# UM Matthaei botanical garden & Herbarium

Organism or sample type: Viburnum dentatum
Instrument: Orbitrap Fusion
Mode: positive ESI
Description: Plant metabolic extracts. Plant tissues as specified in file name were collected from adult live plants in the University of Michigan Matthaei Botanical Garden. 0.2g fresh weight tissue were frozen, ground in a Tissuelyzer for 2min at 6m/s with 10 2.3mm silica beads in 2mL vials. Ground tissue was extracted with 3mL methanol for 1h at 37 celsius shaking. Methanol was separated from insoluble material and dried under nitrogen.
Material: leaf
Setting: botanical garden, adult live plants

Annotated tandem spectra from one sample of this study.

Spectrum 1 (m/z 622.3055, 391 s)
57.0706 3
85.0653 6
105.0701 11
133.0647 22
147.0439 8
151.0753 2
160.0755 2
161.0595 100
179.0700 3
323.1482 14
Ion C28H48NO14+, likely [M+NH4]+ of C28H44O14; structure open. Class: Prenol lipids.
Peaks: 85.0653 C5H9O+; 105.0701 C8H9+; 133.0647 C9H9O+; 147.0439 C9H7O2+; 323.1482 C17H23O6+

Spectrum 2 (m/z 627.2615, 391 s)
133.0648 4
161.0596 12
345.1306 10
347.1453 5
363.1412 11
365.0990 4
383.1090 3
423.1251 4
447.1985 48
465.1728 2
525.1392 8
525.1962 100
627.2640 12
Ion C28H44NaO14+, likely [M+Na]+ of C28H44O14; structure open. Class: Prenol lipids.
Peaks: 345.1306 C17H22NaO6+; 363.1412 C17H24NaO7+; 447.1985 C22H32NaO8+ loss of C6H12O6; 627.2640 precursor

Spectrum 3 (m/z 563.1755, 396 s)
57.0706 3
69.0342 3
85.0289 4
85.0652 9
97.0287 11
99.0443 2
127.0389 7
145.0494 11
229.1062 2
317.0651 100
Composition C27H31O13+; not identified further. Class: Flavonoids.
Peaks: 85.0289 C4H5O2+; 85.0652 C5H9O+; 97.0287 C5H5O2+; 127.0389 C6H7O3+; 145.0494 C6H9O4+; 317.0651 C16H13O7+

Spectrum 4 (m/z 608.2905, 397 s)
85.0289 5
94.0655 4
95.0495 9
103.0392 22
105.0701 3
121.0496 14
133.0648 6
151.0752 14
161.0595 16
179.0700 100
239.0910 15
Composition C27H46NO14+; not identified further. Class: Prenol lipids.
Peaks: 85.0289 C4H5O2+; 95.0495 C6H7O+; 103.0392 C4H7O3+; 121.0496 C4H9O4+; 133.0648 C9H9O+; 151.0752 C9H11O2+; 239.0910 C12H15O5+

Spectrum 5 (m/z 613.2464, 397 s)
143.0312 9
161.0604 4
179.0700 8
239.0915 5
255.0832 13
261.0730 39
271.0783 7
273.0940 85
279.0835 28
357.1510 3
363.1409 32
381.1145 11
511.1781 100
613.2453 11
Ion C27H42NaO14+, likely [M+Na]+ of C27H42O14; structure open. Class: Prenol lipids.
Peaks: 143.0312 C4H8NaO4+; 239.0915 C12H15O5+; 255.0832 C10H16NaO6+; 261.0730 C12H14NaO5+; 271.0783 C10H16NaO7+; 273.0940 C10H18NaO7+; 279.0835 C12H16NaO6+; 363.1409 C17H24NaO7+; 511.1781 C22H32NaO12+ loss of C5H10O2; 613.2453 precursor

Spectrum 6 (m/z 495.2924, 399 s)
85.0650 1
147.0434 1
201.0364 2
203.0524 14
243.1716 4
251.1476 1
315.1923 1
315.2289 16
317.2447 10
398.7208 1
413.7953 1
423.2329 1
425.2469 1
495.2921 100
Ion C25H44NaO8+, likely [M+Na]+ of C25H44O8; structure open.
Peaks: 85.0650 C5H9O+; 201.0364 C6H10NaO6+; 203.0524 C6H12NaO6+; 243.1716 C15H24NaO+; 315.1923 C18H28NaO3+ loss of C7H16O5; 315.2289 C19H32NaO2+ loss of C6H12O6; 317.2447 C19H34NaO2+ loss of C6H10O6; 495.2921 precursor

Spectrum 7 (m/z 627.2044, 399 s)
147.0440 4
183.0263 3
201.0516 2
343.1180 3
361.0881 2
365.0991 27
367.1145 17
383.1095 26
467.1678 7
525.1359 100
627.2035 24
Ion C30H36NaO13+, likely [M+Na]+ of C30H36O13; structure open. Class: Prenol lipids.
Peaks: 147.0440 C9H7O2+; 365.0991 C19H18NaO6+; 367.1145 C19H20NaO6+; 383.1095 C19H20NaO7+; 467.1678 C24H28NaO8+ loss of C6H8O5; 525.1359 C25H26NaO11+ loss of C5H10O2; 627.2035 precursor

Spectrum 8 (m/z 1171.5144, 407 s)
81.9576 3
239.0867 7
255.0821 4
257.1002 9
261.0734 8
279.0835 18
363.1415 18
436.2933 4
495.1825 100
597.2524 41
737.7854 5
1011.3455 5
Ion C54H84NaO26+, likely [2M+Na]+ of C27H42O13; structure open. Class: Prenol lipids. Another ion of the same compound would help confirm this.
Peaks: 239.0867 C19H11+; 257.1002 C10H18NaO6+; 261.0734 C12H14NaO5+; 279.0835 C12H16NaO6+; 363.1415 C17H24NaO7+
